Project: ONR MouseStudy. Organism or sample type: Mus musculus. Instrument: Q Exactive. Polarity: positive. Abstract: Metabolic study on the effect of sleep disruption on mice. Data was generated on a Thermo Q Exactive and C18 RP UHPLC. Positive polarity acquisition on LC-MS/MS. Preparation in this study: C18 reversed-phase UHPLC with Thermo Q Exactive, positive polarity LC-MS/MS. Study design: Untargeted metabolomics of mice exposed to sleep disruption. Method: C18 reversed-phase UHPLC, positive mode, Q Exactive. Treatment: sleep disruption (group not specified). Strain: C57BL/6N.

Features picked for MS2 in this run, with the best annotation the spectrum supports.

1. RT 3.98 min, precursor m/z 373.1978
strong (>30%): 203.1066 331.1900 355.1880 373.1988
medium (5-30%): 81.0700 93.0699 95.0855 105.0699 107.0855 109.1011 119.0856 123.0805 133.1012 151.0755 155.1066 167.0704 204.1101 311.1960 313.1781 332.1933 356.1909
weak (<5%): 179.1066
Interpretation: Fragment formulas: 355.1880 C20H28NaO4+, 203.1066 C13H15O2+. C20H30NaO5+; most likely C20H30O5 as [M+Na]+. No structure assigned.

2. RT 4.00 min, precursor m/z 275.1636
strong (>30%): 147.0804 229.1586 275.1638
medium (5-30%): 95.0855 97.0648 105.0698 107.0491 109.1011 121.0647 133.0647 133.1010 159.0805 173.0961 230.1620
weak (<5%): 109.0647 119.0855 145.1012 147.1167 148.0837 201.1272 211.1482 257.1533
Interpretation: Fragments: 229.1586 C16H21O+, 147.0804 C10H11O+. Level 3: related to the [M+H-H2O]+ ion of 7-hydroxy-1,4a-dimethyl-9-oxo-7-propan-2-yl-2,3,4,4b,5,6,10,10a-octahydrophenanthrene-1-carboxylic acid, CC(C)C1(O)C=C2C(=O)CC3C(C)(C(=O)O)CCCC3(C)C2CC1, with -C3H6 (-42.0470 Da). 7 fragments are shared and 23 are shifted. That gives C17H23O3+. The scaffold is a hypothesis.

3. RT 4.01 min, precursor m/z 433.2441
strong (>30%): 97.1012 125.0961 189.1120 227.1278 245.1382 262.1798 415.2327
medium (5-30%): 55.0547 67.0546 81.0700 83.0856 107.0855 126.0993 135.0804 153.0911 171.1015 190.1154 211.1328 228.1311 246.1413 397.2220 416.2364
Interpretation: Ion formula probably C21H37O9+.

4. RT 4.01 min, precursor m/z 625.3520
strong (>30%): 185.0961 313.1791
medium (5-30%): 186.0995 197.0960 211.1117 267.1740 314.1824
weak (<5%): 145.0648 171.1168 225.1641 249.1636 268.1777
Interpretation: Composition C40H49O6+; not identified further.

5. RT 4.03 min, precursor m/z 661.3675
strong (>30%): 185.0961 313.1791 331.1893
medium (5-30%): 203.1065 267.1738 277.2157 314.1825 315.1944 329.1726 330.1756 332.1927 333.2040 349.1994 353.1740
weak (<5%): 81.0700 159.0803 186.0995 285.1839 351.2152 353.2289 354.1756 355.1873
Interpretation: Assigned ions: 333.2040 C20H29O4+, 331.1893 C20H27O4+, 313.1791 C20H25O3+, 277.2157 C18H29O2+, 203.1065 C13H15O2+, 185.0961 C13H13O+. Composition C40H53O8+; not identified further.

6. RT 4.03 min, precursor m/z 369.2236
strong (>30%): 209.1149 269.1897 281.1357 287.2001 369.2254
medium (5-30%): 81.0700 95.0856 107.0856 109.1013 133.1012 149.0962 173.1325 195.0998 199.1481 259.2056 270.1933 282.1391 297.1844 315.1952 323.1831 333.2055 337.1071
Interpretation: Fragment formulas: 281.1357 C13H22NaO5+, 209.1149 C10H18NaO3+, 149.0962 C10H13O+. C18H34NaO6+; most likely C18H34O6 as [M+Na]+. No structure assigned.

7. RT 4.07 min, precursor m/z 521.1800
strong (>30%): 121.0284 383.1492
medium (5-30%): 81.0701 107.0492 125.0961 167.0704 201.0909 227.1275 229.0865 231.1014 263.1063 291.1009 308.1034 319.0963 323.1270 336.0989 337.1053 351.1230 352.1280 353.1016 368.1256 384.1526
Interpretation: Fragment formulas: 383.1492 C22H23O6+, 351.1230 C21H19O5+, 231.1014 C14H15O3+, 229.0865 C14H13O3+, 167.0704 C9H11O3+, 121.0284 C7H5O2+. Composition C29H29O9+; not identified further.

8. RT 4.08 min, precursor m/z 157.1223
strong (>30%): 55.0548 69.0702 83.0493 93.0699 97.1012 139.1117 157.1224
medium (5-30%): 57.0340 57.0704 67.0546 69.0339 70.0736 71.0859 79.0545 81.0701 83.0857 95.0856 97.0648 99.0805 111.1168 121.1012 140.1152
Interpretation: Assigned ions: 139.1117 C9H15O+, 93.0699 C7H9+, 83.0493 C5H7O+, 69.0702 C5H9+. Composition C9H17O2+; not identified further. Likely class: Lactones.

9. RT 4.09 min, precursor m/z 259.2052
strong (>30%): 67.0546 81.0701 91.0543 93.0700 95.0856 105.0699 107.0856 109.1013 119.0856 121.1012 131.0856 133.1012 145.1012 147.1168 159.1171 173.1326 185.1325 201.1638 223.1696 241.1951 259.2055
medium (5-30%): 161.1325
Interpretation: Composition C18H27O+; not identified further. Likely class: Fatty Acyls.

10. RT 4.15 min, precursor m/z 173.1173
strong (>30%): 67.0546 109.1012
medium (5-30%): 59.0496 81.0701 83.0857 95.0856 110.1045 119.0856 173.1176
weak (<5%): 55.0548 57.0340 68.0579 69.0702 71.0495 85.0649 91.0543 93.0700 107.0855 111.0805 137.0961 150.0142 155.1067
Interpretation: Composition C9H17O3+; not identified further.

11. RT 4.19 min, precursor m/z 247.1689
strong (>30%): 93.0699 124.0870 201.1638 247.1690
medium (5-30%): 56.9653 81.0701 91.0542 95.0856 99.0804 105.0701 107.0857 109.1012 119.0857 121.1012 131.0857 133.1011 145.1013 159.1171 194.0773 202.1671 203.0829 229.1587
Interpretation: Fragments: 201.1638 C15H21+, 93.0699 C7H9+. Composition C16H23O2+; not identified further.

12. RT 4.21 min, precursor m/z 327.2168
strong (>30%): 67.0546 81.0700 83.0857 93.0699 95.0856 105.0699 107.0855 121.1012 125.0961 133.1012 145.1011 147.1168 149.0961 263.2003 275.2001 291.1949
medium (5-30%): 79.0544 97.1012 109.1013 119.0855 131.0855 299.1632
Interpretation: Main product ions: 291.1949 C18H27O3+, 263.2003 C17H27O2+, 107.0855 C8H11+, 95.0856 C7H11+, 93.0699 C7H9+, 81.0700 C6H9+. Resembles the [M+H-2H2O]+ spectrum of FA 18:2;O3 (m/z 293.2111); the precursor differs by +H2O2. (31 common, 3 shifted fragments) Ion formula C18H31O5+. Suggests two hydroxyls across a double bond. Treat the relationship as a lead only.

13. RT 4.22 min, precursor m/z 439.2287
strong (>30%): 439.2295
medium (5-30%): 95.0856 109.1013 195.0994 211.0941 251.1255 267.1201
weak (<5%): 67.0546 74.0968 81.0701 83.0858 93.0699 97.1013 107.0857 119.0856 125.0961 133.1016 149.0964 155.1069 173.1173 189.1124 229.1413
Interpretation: C21H36NaO8+; most likely C21H36O8 as [M+Na]+. No structure assigned.

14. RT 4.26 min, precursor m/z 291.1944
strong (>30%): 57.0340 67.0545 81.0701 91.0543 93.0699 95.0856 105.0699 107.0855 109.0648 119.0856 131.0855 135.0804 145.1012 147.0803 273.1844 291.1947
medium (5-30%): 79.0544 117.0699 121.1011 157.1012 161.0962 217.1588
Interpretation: Peaks explained: 273.1844 C18H25O2+, 119.0856 C9H11+, 81.0701 C6H9+. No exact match. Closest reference: FA 18:4;O ([M+H-H2O]+ 275.2006), shifted by +15.9949 (+O). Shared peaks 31, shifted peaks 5. That gives C18H27O3+. Suggests an extra oxygen (hydroxylated or oxidized form). The formula is firmer than the structure. May be an in-source fragment of 12.

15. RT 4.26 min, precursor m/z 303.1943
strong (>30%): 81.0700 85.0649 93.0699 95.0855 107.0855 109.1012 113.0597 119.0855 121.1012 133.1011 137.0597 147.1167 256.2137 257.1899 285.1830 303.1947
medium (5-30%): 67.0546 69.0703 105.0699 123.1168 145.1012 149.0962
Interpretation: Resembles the [M+H-H2O]+ spectrum of FA 18:4;O (m/z 275.2006); the precursor differs by +CO. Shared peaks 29, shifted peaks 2. That gives C19H27O3+. The formula is firmer than the structure.

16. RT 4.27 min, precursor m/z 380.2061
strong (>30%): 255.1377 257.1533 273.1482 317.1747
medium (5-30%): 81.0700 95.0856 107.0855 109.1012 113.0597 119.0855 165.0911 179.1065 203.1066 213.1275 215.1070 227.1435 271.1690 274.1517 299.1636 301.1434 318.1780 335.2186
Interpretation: C20H30NO6+; most likely C20H26O6 as [M+NH4]+. No structure assigned.

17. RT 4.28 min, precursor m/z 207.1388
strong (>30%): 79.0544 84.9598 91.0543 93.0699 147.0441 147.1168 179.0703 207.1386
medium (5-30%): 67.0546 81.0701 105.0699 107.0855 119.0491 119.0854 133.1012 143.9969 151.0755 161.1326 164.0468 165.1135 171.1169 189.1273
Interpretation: Composition C13H19O2+; not identified further.

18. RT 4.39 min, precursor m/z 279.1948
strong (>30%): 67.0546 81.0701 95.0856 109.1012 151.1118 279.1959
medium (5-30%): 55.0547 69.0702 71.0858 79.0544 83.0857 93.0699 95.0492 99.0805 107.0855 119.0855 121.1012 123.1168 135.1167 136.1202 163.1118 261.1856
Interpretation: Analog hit: FA 17:2;O | [M+H-H2O]+ | delta +13.9793 | +O -H2. 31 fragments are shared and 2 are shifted. Ion formula C17H27O3+. Reads as CH2 oxidized to a carbonyl. Treat the relationship as a lead only.

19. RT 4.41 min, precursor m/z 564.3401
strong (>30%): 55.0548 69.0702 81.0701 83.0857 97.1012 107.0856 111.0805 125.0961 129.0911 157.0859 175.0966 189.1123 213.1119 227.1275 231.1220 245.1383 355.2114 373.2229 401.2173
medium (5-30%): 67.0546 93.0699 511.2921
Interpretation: Main product ions: 227.1275 C12H19O4+, 213.1119 C11H17O4+, 125.0961 C8H13O+, 83.0857 C6H11+. C27H50NO11+; most likely C27H46O11 as [M+NH4]+. No structure assigned.

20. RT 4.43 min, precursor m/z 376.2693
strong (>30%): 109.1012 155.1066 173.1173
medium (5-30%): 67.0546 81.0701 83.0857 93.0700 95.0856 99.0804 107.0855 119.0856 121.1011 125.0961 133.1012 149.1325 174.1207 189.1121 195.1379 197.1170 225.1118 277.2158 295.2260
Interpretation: C19H38NO6+; most likely C19H34O6 as [M+NH4]+. No structure assigned.

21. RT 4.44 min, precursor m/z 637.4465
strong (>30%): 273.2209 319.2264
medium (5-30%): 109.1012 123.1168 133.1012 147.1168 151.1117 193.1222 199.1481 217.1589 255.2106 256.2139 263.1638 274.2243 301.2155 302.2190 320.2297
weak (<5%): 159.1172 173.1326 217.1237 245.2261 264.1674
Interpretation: Composition C40H61O6+; not identified further.

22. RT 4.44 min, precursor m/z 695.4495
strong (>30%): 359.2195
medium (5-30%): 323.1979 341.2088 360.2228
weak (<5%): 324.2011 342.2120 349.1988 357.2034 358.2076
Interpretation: Composition C40H64NaO8+; not identified further.

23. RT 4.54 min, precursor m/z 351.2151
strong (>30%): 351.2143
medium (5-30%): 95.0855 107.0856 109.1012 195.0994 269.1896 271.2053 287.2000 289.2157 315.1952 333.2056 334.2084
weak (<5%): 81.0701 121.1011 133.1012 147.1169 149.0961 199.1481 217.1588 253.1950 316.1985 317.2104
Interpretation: Composition C20H31O5+; not identified further.

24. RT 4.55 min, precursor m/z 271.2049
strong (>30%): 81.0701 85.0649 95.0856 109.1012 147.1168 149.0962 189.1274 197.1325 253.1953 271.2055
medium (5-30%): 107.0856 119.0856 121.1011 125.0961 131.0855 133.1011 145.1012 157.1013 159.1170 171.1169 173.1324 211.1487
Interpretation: Assigned ions: 253.1953 C19H25+, 197.1325 C15H17+, 189.1274 C13H17O+, 109.1012 C8H13+, 95.0856 C7H11+, 85.0649 C5H9O+. Composition C19H27O+; not identified further.

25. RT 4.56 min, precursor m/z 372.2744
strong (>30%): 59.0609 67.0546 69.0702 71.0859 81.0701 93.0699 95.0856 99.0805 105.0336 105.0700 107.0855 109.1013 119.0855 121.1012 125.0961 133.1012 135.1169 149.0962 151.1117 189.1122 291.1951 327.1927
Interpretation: Composition C20H38NO5+; not identified further.
